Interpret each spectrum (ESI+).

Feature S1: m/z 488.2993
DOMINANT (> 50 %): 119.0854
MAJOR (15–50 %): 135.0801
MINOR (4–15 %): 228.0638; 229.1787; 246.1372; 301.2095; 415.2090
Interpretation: Composition C28H42NO6+; not identified further. It comes off at 1.2 min. CE 25.
Peak formulas, by exact mass: 119.0854 C9H11+; 135.0801 C9H11O+; 228.0638 C10H12O6+•

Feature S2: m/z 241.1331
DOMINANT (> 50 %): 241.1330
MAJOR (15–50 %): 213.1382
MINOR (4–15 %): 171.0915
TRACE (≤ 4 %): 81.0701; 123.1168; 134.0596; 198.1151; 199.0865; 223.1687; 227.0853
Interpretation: Composition C15H17N2O+; not identified further. It comes off at 1.1 min. CE 25.
Peak formulas, by exact mass: 81.0701 C6H9+; 134.0596 C8H8NO+; 171.0915 C11H11N2+; 199.0865 C12H11N2O+; 213.1382 C14H17N2+; 241.1330 precursor

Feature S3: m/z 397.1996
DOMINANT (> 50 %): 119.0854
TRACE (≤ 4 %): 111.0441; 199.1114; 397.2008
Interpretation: Composition C24H29O5+; not identified further. It comes off at 1.2 min. CE 25.
Candidates for C24H30O6 [M+H-H2O]+, with the chance of each: Dimethyldibenzylidene sorbitol, Cc1ccc(C2OC3COC(c4ccc(C)c(C)c4)OC3C(C(O)CO)O2)cc1C 0.21; Cc1ccc(C)c(C2OC3COC(c4cc(C)ccc4C)OC3C(C(O)CO)O2)c1 0.07; other 0.72
Peak formulas, by exact mass: 119.0854 C9H11+; 397.2008 precursor

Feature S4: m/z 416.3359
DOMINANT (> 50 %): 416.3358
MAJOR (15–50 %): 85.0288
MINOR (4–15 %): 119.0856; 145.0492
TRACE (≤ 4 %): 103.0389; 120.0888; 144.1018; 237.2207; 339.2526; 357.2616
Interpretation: Lipid: CAR 16:0;O (C23H45NO5, [M+H]+). It comes off at 1.6 min. CE 25.
Peak formulas, by exact mass: 85.0288 C4H5O2+; 103.0389 C4H7O3+; 119.0856 C9H11+; 144.1018 C7H14NO2+; 145.0492 C6H9O4+; 237.2207 C16H29O+; 339.2526 C20H35O4+; 416.3358 precursor

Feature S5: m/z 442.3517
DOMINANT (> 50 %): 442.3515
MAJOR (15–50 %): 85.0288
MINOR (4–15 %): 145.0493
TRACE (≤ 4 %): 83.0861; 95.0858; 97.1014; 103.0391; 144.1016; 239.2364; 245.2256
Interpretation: Level 3: CAR 18:1;O | C25H47NO5 | [M+H]+. It comes off at 1.7 min. CE 25.
Peak formulas, by exact mass: 85.0288 C4H5O2+; 103.0391 C4H7O3+; 144.1016 C7H14NO2+; 145.0493 C6H9O4+; 239.2364 C16H31O+; 442.3515 precursor

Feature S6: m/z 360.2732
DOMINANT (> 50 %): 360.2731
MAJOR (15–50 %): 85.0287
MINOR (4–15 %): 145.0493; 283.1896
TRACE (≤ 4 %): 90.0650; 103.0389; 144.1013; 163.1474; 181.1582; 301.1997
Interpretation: CAR 12:0;O, C19H37NO5, [M+H]+; acylcarnitine by its class-specific fragments. It comes off at 1.1 min. CE 25.
Peak formulas, by exact mass: 85.0287 C4H5O2+; 103.0389 C4H7O3+; 144.1013 C7H14NO2+; 145.0493 C6H9O4+; 163.1474 C12H19+; 181.1582 C12H21O+; 283.1896 C16H27O4+; 360.2731 precursor

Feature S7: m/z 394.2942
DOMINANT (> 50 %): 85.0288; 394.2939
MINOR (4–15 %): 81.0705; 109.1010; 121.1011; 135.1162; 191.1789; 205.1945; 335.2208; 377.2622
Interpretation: acylcarnitine; CAR 16:3; C23H39NO4; [M+H]+. It comes off at 1.4 min. CE 25.
Peak formulas, by exact mass: 81.0705 C6H9+; 85.0288 C4H5O2+; 109.1010 C8H13+; 121.1011 C9H13+; 135.1162 C10H15+; 191.1789 C14H23+; 205.1945 C15H25+; 335.2208 C20H31O4+; 394.2939 precursor

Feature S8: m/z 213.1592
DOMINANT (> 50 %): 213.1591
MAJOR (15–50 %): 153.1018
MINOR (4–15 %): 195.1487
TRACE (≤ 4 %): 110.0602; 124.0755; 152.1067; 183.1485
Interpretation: Composition C11H21N2O2+; not identified further. It comes off at 1.0 min. CE 25.
Peak formulas, by exact mass: 124.0755 C7H10NO+; 152.1067 C9H14NO+; 153.1018 C8H13N2O+; 195.1487 C11H19N2O+; 213.1591 precursor

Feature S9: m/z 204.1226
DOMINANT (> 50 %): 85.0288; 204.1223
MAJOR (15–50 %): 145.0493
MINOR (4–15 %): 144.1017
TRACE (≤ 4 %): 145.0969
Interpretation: Composition C9H18NO4+; not identified further. It comes off at 1.0 min. CE 25.
Peak formulas, by exact mass: 85.0288 C4H5O2+; 144.1017 C7H14NO2+; 145.0493 C6H9O4+; 204.1223 precursor

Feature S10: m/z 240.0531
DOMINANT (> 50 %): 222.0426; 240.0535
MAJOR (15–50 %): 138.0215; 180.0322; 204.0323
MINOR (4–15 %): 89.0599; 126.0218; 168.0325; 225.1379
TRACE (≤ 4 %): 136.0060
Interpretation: Composition C7H14NO6S+; not identified further. It comes off at 1.0 min. CE 25.
Candidates for C7H15NO7S [M+H-H2O]+, with the chance of each: O=CC(O)C(O)C(O)CNCCS(=O)(=O)O (in silico) 0.22; other 0.78
Peak formulas, by exact mass: 89.0599 C4H9O2+; 126.0218 C2H8NO3S+; 136.0060 C3H6NO3S+; 138.0215 C3H8NO3S+; 168.0325 C4H10NO4S+; 180.0322 C5H10NO4S+; 204.0323 C7H10NO4S+; 222.0426 C7H12NO5S+; 240.0535 precursor

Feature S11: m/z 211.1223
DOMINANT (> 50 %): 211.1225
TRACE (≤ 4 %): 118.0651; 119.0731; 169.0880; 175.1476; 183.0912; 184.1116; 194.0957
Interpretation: Ion C14H15N2+, likely [M+H]+ of C14H14N2; structure open. It comes off at 1.2 min. CE 25.
Candidates for C14H14N2 [M+H]+, with the chance of each: 4-[(E)-2-(4-aminophenyl)ethenyl]aniline, Nc1ccc(C=Cc2ccc(N)cc2)cc1 0.25; other 0.75
Peak formulas, by exact mass: 118.0651 C8H8N+; 119.0731 C8H9N+•; 169.0880 C12H11N+•; 183.0912 C12H11N2+; 184.1116 C13H14N+; 211.1225 precursor

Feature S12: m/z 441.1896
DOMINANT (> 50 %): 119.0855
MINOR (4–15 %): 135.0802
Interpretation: Ion formula probably C25H29O7+. This ion alone may not settle the call. It comes off at 1.3 min. CE 25.
Peak formulas, by exact mass: 119.0855 C9H11+; 135.0802 C9H11O+

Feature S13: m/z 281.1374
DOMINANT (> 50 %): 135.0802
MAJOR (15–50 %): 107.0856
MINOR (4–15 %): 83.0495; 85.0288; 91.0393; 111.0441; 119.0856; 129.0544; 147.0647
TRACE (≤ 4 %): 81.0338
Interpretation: Composition C15H21O5+; not identified further. It comes off at 1.2 min. CE 25.
Candidates for C15H22O6 [M+H-H2O]+, with the chance of each: Cc1ccc(C2OC(CO)C(O)C(C(O)CO)O2)cc1C 0.09; Cc1ccc(C2OCC(O)C(C(O)C(O)CO)O2)c(C)c1 0.05; other 0.86
Peak formulas, by exact mass: 83.0495 C5H7O+; 85.0288 C4H5O2+; 91.0393 C3H7O3+; 107.0856 C8H11+; 111.0441 C6H7O2+; 119.0856 C9H11+; 129.0544 C6H9O3+; 135.0802 C9H11O+; 147.0647 C6H11O4+

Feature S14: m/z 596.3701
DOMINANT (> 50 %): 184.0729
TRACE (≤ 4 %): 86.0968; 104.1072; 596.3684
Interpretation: LPC 24:6, C32H54NO7P, [M+H]+; lysophosphatidylcholine by its class-specific fragments. It comes off at 1.8 min. CE 25.
Peak formulas, by exact mass: 184.0729 C5H15NO4P+; 596.3684 precursor

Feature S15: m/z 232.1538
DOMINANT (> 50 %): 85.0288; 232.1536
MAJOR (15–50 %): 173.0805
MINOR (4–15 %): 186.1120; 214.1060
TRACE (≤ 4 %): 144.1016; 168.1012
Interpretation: Level 3: CAR 4:0 | C11H21NO4 | [M+H]+. It comes off at 1.0 min. CE 25.
Peak formulas, by exact mass: 85.0288 C4H5O2+; 173.0805 C8H13O4+; 186.1120 C9H16NO3+; 232.1536 precursor

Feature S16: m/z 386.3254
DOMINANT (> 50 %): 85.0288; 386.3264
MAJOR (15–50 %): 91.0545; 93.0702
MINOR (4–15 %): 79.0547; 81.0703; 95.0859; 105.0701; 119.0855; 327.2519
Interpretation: Lipid: CAR 15:0 (C22H43NO4, [M+H]+). The spectrum gives chain length, not branching or attachment site. It comes off at 1.7 min. CE 25.
Peak formulas, by exact mass: 79.0547 C6H7+; 81.0703 C6H9+; 85.0288 C4H5O2+; 91.0545 C7H7+; 93.0702 C7H9+; 95.0859 C7H11+; 105.0701 C8H9+; 119.0855 C9H11+; 386.3264 precursor

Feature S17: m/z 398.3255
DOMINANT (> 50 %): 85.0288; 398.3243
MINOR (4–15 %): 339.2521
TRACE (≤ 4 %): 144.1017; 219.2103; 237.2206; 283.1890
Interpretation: [M+H]+ of CAR 16:1, C23H43NO4 (rule-based lipid annotation). The chain is known only by its carbons and double bonds. It comes off at 1.7 min. CE 25.
Peak formulas, by exact mass: 85.0288 C4H5O2+; 144.1017 C7H14NO2+; 339.2521 C20H35O4+; 398.3243 precursor

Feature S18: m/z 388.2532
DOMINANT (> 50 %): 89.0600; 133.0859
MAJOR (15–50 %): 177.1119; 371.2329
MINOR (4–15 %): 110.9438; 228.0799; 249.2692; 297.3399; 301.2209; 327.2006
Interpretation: [M+NH4]+ of C16H34O9: Octaethylene glycol, OCCOCCOCCOCCOCCOCCOCCOCCO, or an isomer much like it. It comes off at 0.9 min. CE 25.
Candidates for C16H34O9 [M+NH4]+, with the chance of each: Octaethylene glycol, OCCOCCOCCOCCOCCOCCOCCOCCO 0.45; other 0.55
Peak formulas, by exact mass: 89.0600 C4H9O2+; 133.0859 C6H13O3+; 177.1119 C8H17O4+; 327.2006 C14H31O8+

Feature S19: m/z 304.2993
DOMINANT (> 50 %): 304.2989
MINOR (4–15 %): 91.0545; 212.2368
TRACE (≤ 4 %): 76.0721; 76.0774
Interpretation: Composition C21H38N+; not identified further. Likely class: Benzene and substituted derivatives. It comes off at 1.3 min. CE 25.
Peak formulas, by exact mass: 91.0545 C7H7+; 212.2368 C14H30N+; 304.2989 precursor

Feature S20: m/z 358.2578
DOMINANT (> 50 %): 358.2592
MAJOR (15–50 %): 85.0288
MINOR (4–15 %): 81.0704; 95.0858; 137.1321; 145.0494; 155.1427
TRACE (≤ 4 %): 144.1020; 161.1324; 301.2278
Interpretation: Lipid: CAR 12:1;O (C19H35NO5, [M+H]+). The places of the oxygens and of any double bond are not determined. It comes off at 1.1 min. CE 25.
Peak formulas, by exact mass: 81.0704 C6H9+; 85.0288 C4H5O2+; 95.0858 C7H11+; 137.1321 C10H17+; 144.1020 C7H14NO2+; 145.0494 C6H9O4+; 155.1427 C10H19O+; 161.1324 C12H17+; 358.2592 precursor

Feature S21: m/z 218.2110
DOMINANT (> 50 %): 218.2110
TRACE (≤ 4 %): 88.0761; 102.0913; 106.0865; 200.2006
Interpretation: Composition C12H28NO2+; not identified further. It comes off at 1.1 min. CE 25.
Peak formulas, by exact mass: 200.2006 C12H26NO+; 218.2110 precursor

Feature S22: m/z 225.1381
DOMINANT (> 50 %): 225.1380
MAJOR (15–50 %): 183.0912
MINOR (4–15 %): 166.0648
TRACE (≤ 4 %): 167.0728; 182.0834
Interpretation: Ion C15H17N2+, likely [M+H]+ of C15H16N2; structure open. It comes off at 1.2 min. CE 25.
Peak formulas, by exact mass: 166.0648 C12H8N+; 183.0912 C12H11N2+; 225.1380 precursor

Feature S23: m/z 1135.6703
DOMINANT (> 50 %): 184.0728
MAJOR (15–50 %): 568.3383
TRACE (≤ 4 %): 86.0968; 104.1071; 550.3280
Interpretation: Composition C60H101N2O14P2+; not identified further. It comes off at 1.5 min. CE 25.
Peak formulas, by exact mass: 184.0728 C5H15NO4P+

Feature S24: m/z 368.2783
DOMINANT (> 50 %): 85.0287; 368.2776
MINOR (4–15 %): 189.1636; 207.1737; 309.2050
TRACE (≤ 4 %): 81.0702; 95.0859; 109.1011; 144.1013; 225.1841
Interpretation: Fragments are those of a acylcarnitine. Mass fits CAR 14:2, C21H37NO4, as [M+H]+. It comes off at 1.4 min. CE 25.
Peak formulas, by exact mass: 85.0287 C4H5O2+; 95.0859 C7H11+; 109.1011 C8H13+; 144.1013 C7H14NO2+; 189.1636 C14H21+; 368.2776 precursor

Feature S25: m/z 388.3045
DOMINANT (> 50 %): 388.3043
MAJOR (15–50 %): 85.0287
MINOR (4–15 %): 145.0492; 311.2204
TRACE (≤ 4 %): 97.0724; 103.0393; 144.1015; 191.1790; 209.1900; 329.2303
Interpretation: CAR 14:0;O, C21H41NO5, [M+H]+; acylcarnitine by its class-specific fragments. It comes off at 1.4 min. CE 25.
Peak formulas, by exact mass: 85.0287 C4H5O2+; 103.0393 C4H7O3+; 144.1015 C7H14NO2+; 145.0492 C6H9O4+; 191.1790 C14H23+; 388.3043 precursor

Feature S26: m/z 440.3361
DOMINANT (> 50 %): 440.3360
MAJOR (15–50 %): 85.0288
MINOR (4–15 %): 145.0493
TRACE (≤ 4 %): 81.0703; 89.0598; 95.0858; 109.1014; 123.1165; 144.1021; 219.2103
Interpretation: [M+H]+ of CAR 18:2;O, C25H45NO5 (rule-based lipid annotation). Only the carbons, unsaturation and extra oxygens of the chain are known. It comes off at 1.5 min. CE 25.
Peak formulas, by exact mass: 81.0703 C6H9+; 85.0288 C4H5O2+; 95.0858 C7H11+; 109.1014 C8H13+; 123.1165 C9H15+; 144.1021 C7H14NO2+; 145.0493 C6H9O4+; 219.2103 C16H27+; 440.3360 precursor

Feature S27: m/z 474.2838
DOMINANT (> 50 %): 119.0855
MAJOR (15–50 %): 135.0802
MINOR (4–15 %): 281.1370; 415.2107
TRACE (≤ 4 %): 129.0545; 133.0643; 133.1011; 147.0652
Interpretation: Composition C27H40NO6+; not identified further. It comes off at 1.2 min. CE 25.
Peak formulas, by exact mass: 119.0855 C9H11+; 135.0802 C9H11O+; 415.2107 C24H31O6+

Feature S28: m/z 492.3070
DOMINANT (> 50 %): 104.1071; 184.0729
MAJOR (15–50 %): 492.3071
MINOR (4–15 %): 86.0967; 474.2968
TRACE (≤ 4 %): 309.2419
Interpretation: Lipid: LPC 16:2 (C24H46NO7P, [M+H]+). The chain is known only by its carbons and double bonds. It comes off at 1.4 min. CE 25.
Peak formulas, by exact mass: 86.0967 C5H12N+; 104.1071 C5H14NO+; 184.0729 C5H15NO4P+; 474.2968 C24H45NO6P+; 492.3071 precursor

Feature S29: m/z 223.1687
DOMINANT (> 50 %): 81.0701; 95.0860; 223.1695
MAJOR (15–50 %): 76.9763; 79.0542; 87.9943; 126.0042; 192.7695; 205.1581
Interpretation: Composition C14H23O2+; not identified further. It comes off at 0.8 min. CE 25.
Peak formulas, by exact mass: 79.0542 C6H7+; 81.0701 C6H9+; 95.0860 C7H11+; 205.1581 C14H21O+; 223.1695 precursor

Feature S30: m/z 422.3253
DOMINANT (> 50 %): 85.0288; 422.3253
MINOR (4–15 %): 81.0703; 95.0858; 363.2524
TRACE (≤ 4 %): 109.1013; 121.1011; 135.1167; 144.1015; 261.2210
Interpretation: [M+H]+ of CAR 18:3, C25H43NO4 (rule-based lipid annotation). It comes off at 1.6 min. CE 25.
Peak formulas, by exact mass: 81.0703 C6H9+; 85.0288 C4H5O2+; 95.0858 C7H11+; 109.1013 C8H13+; 121.1011 C9H13+; 135.1167 C10H15+; 144.1015 C7H14NO2+; 261.2210 C18H29O+; 363.2524 C22H35O4+; 422.3253 precursor

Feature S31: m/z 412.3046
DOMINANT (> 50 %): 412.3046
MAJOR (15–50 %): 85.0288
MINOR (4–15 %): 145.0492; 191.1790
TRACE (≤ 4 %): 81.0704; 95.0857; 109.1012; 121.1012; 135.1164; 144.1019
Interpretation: Lipid: CAR 16:2;O (C23H41NO5, [M+H]+). It comes off at 1.3 min. CE 25.
Peak formulas, by exact mass: 81.0704 C6H9+; 85.0288 C4H5O2+; 95.0857 C7H11+; 109.1012 C8H13+; 121.1012 C9H13+; 135.1164 C10H15+; 144.1019 C7H14NO2+; 145.0492 C6H9O4+; 191.1790 C14H23+; 412.3046 precursor

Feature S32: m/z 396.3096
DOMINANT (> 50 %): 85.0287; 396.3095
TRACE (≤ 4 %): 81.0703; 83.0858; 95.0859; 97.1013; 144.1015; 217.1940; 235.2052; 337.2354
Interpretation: Lipid: CAR 16:2 (C23H41NO4, [M+H]+). It comes off at 1.4 min. CE 25.
Peak formulas, by exact mass: 83.0858 C6H11+; 85.0287 C4H5O2+; 144.1015 C7H14NO2+; 396.3095 precursor

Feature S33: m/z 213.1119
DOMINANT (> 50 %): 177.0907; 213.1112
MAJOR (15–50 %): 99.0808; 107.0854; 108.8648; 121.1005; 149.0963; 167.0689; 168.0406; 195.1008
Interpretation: Composition C11H17O4+; not identified further. It comes off at 0.5 min. CE 25.
Peak formulas, by exact mass: 99.0808 C6H11O+; 107.0854 C8H11+; 121.1005 C9H13+; 149.0963 C10H13O+; 177.0907 C11H13O2+; 213.1112 precursor

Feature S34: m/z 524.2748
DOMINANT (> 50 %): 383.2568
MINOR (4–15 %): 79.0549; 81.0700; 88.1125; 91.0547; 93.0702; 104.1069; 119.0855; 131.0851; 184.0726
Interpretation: Formula only (level 4): C27H42NO7P, [M+H]+. It comes off at 1.4 min. CE 25.
Peak formulas, by exact mass: 79.0549 C6H7+; 81.0700 C6H9+; 88.1125 C5H14N+; 91.0547 C7H7+; 93.0702 C7H9+; 104.1069 C5H14NO+; 119.0855 C9H11+; 131.0851 C10H11+

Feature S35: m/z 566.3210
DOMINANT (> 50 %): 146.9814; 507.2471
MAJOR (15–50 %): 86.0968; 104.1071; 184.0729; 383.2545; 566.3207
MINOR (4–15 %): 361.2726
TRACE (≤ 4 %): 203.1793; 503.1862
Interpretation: Composition C28H50NNaO7P+; not identified further. It comes off at 1.6 min. CE 25.
Peak formulas, by exact mass: 86.0968 C5H12N+; 104.1071 C5H14NO+; 146.9814 C2H5NaO4P+; 361.2726 C21H38NaO3+; 507.2471 C25H41NaO7P+; 566.3207 precursor

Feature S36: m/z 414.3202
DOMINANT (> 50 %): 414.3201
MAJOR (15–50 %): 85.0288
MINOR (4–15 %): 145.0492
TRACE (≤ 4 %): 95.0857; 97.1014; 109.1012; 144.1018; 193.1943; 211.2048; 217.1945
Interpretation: CAR 16:1;O, C23H43NO5, [M+H]+; acylcarnitine by its class-specific fragments. It comes off at 1.5 min. CE 25.
Peak formulas, by exact mass: 85.0288 C4H5O2+; 95.0857 C7H11+; 97.1014 C7H13+; 109.1012 C8H13+; 144.1018 C7H14NO2+; 145.0492 C6H9O4+; 217.1945 C16H25+; 414.3201 precursor

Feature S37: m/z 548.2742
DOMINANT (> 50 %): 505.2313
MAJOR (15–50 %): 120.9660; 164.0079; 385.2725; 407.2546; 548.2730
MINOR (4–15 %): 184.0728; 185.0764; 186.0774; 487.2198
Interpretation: Composition C27H44NNaO7P+; not identified further. It comes off at 1.6 min. CE 25.
Peak formulas, by exact mass: 164.0079 C2H8NNaO4P+; 186.0774 C8H12NO4+; 505.2313 C25H39NaO7P+; 548.2730 precursor

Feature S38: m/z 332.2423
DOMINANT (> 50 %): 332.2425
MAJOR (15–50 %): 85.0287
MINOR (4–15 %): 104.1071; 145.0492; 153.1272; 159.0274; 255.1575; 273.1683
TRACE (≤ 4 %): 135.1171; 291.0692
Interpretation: acylcarnitine; CAR 10:0;O; C17H33NO5; [M+H]+. It comes off at 1.0 min. CE 25.
Peak formulas, by exact mass: 85.0287 C4H5O2+; 104.1071 C5H14NO+; 135.1171 C10H15+; 145.0492 C6H9O4+; 153.1272 C10H17O+; 332.2425 precursor

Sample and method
Sample origin: Mus musculus
Mass spectrometer: Thermo Q Exactive Plus Orbitrap
Study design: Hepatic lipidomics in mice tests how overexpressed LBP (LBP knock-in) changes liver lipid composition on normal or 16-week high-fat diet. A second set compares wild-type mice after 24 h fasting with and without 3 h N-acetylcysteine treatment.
This injection: material: liver; treatment: 24 h fasting then N-acetylcysteine; method: positive mode, reversed phase C18; genotype: wild type; time: 3 h NAC
Study: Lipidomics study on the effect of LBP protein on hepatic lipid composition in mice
